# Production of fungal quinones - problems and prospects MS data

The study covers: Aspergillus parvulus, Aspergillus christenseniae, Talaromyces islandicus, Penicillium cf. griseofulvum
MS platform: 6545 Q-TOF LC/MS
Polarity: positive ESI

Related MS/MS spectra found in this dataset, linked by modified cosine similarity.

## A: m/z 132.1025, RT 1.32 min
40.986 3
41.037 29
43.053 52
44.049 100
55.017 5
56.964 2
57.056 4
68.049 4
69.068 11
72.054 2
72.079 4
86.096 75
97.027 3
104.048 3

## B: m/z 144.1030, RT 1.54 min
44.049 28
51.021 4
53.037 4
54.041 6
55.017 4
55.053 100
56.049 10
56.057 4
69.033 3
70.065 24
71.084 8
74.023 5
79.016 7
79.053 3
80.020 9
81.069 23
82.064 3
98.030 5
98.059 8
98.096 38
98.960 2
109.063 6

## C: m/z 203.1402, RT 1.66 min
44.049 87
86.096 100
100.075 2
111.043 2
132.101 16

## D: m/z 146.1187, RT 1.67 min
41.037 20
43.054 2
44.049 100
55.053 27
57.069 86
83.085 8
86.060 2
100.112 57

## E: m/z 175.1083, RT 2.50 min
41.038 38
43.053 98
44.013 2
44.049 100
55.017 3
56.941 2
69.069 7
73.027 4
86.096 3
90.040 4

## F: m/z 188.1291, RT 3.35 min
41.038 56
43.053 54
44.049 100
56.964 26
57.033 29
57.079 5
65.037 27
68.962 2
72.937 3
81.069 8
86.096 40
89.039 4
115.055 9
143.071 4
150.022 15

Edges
D = A +CH2 (14.016)
E = A +CHNO (43.006)
C = A +C3H5NO (71.038)
F = A +C3H4O (56.027)
B = A +C (12.000)

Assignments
A: Formula C6H13NO2, ion [M+H]+. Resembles Leucine (C(=O)(O)C(N)CC(C)C) but not peak for peak; possibly an isomer.
D: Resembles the [M+H]+ spectrum of a known compound (NC(CC1CCCCC1)C(=O)O, m/z 172.1332); the precursor differs by -C2H2. Ion C7H16NO2+, neutral C7H15NO2. Probably C2H2 fewer; the site is not known. The link is tentative.
E: Ion C7H15N2O3+, likely [M+H]+ of C7H14N2O3; structure open. Class: Carboxylic acids and derivatives.
C: Composition C9H19N2O3+; not identified further. Class: Carboxylic acids and derivatives.
F: Assigned ions: 86.096 C5H12N+, 44.049 C2H6N+, 43.053 C3H7+, 41.038 C3H5+. Ion C9H18NO3+, likely [M+H]+ of C9H17NO3; structure open. Class: Carboxylic acids and derivatives.
B: Assigned ions: 98.096 C6H12N+, 55.053 C4H7+. Composition C7H14NO2+; not identified further. Class: Carboxylic acids and derivatives.
